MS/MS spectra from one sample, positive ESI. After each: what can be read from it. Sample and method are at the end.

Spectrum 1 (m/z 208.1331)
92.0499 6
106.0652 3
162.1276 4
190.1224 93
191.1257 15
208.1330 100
The ion is C12H18NO2+. Class: Pyridines and derivatives. tR 1.8 min.
Fragment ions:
- 92.0499: C6H6N+
- 162.1276: C11H16N+ (CH2O2 lost)
- 190.1224: C12H16NO+ (H2O lost)
- 208.1330: C12H18NO2+ precursor

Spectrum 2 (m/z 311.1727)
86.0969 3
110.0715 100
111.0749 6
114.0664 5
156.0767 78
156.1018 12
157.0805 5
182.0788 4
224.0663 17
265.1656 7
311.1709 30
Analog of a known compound (CCCCC(=O)NC(Cc1c[nH]cn1)C(=O)O); mass difference +71.0371, +C3H5NO. Ion C14H23N4O4+, neutral C14H22N4O4. The link is tentative. tR 1.8 min.
Fragment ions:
- 86.0969: C5H12N+
- 110.0715: C5H8N3+
- 156.0767: C6H10N3O2+
- 156.1018: C8H14NO2+
- 265.1656: C13H21N4O2+ (CH2O2 lost)
- 311.1709: C14H23N4O4+ precursor

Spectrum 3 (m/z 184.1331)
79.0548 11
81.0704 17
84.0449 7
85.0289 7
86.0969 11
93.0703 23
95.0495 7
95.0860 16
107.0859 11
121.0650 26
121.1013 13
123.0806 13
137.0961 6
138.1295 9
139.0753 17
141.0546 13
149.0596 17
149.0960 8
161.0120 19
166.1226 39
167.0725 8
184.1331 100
The ion is C10H18NO2+. tR 1.8 min.
Fragment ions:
- 79.0548: C6H7+
- 81.0704: C6H9+
- 85.0289: C4H5O2+ (C6H13N lost)
- 93.0703: C7H9+ (C3H9NO2 lost)
- 95.0495: C6H7O+ (C4H11NO lost)
- 95.0860: C7H11+ (C3H7NO2 lost)
- 107.0859: C8H11+ (C2H7NO2 lost)
- 121.0650: C8H9O+ (C2H9NO lost)
- 123.0806: C8H11O+ (C2H7NO lost)
- 137.0961: C9H13O+ (CH5NO lost)
- 139.0753: C8H11O2+ (C2H7N lost)
- 149.0960: C10H13O+ (H2O + NH3 lost)
- 166.1226: C10H16NO+ (H2O lost)
- 184.1331: C10H18NO2+ precursor

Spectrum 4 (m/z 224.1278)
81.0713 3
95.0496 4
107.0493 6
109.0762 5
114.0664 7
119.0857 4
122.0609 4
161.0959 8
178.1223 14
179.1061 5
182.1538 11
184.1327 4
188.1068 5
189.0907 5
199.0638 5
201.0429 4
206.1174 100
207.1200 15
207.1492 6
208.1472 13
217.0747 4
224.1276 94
The ion is C12H18NO3+. tR 1.8 min.
Fragment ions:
- 107.0493: C7H7O+
- 119.0857: C9H11+
- 122.0609: C7H8NO+
- 161.0959: C11H13O+ (CH5NO2 lost)
- 178.1223: C11H16NO+ (CH2O2 lost)
- 179.1061: C11H15O2+ (CH3NO lost)
- 188.1068: C12H14NO+ (2 H2O lost)
- 189.0907: C12H13O2+ (H2O + NH3 lost)
- 206.1174: C12H16NO2+ (H2O lost)
- 224.1276: C12H18NO3+ precursor

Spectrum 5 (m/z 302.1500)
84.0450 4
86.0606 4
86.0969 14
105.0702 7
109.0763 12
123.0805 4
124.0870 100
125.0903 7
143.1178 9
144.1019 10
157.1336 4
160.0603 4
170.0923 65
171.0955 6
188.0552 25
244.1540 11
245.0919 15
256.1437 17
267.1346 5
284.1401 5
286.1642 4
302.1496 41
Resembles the [M+H]+ spectrum of FA 9:4 amide of histidine (m/z 288.1343); the precursor differs by +CH2. Formula C16H19N3O3, [M+H]+. The scaffold is a hypothesis. tR 1.8 min.
Fragment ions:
- 84.0450: C4H6NO+
- 86.0606: C4H8NO+
- 86.0969: C5H12N+
- 105.0702: C8H9+
- 109.0763: C6H9N2+
- 124.0870: C6H10N3+
- 143.1178: C7H15N2O+
- 144.1019: C7H14NO2+
- 170.0923: C7H12N3O2+
- 245.0919: C13H13N2O3+ (C3H7N lost)
- 284.1401: C16H18N3O2+ (H2O lost)
- 302.1496: C16H20N3O3+ precursor

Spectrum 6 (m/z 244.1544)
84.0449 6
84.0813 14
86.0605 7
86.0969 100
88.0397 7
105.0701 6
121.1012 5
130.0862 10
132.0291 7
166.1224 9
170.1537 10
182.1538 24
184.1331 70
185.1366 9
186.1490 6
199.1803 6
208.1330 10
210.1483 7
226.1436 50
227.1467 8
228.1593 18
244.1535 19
The ion is C12H22NO4+. tR 1.8 min.
Fragment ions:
- 84.0449: C4H6NO+
- 84.0813: C5H10N+
- 86.0605: C4H8NO+
- 86.0969: C5H12N+
- 88.0397: C3H6NO2+
- 105.0701: C8H9+
- 130.0862: C6H12NO2+
- 132.0291: C4H6NO4+
- 166.1224: C10H16NO+ (C2H6O3 lost)
- 170.1537: C10H20NO+ (C2H2O3 lost)
- 182.1538: C11H20NO+ (CH2O3 lost)
- 184.1331: C10H18NO2+ (C2H4O2 lost)
- 186.1490: C10H20NO2+ (C2H2O2 lost)
- 208.1330: C12H18NO2+ (2 H2O lost)
- 226.1436: C12H20NO3+ (H2O lost)
- 244.1535: C12H22NO4+ precursor

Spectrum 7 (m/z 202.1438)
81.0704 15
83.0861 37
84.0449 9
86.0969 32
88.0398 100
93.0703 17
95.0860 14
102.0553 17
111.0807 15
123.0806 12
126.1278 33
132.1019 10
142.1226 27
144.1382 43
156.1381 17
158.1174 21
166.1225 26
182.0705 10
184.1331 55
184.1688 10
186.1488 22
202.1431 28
The ion is C10H20NO3+. tR 1.8 min.
Fragment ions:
- 81.0704: C6H9+
- 83.0861: C6H11+
- 84.0449: C4H6NO+
- 86.0969: C5H12N+
- 88.0398: C3H6NO2+
- 93.0703: C7H9+
- 95.0860: C7H11+
- 102.0553: C4H8NO2+
- 111.0807: C7H11O+ (C3H9NO2 lost)
- 123.0806: C8H11O+ (C2H9NO2 lost)
- 126.1278: C8H16N+ (C2H4O3 lost)
- 132.1019: C6H14NO2+ (C4H6O lost)
- 142.1226: C8H16NO+ (C2H4O2 lost)
- 144.1382: C8H18NO+ (C2H2O2 lost)
- 156.1381: C9H18NO+ (CH2O2 lost)
- 158.1174: C8H16NO2+ (C2H4O lost)
- 166.1225: C10H16NO+ (2 H2O lost)
- 184.1331: C10H18NO2+ (H2O lost)
- 202.1431: C10H20NO3+ precursor

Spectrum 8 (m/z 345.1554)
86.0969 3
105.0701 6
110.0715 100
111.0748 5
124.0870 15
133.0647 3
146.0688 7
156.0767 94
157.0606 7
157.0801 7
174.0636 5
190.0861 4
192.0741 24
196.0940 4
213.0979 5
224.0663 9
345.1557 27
Level 3: related to the [M+H]+ ion of a known compound, O=C(CCc1ccccc1)NC(Cc1cnc[nH]1)C(=O)O, with +C2H3NO (+57.0215 Da). Ion C17H21N4O4+, neutral C17H20N4O4. The formula is firmer than the structure. tR 1.8 min.
Fragment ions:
- 105.0701: C8H9+
- 110.0715: C5H8N3+
- 156.0767: C6H10N3O2+
- 213.0979: C8H13N4O3+
- 345.1557: C17H21N4O4+ precursor

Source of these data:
Study organism: Homo sapiens
Instrument: Q Exactive
Preparation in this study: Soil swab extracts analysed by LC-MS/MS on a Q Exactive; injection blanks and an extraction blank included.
Run details: material: soil beneath corpse left hip; setting: pine forest; time: 18 days since placement; treatment: corpse decomposition; health: post rupture
Data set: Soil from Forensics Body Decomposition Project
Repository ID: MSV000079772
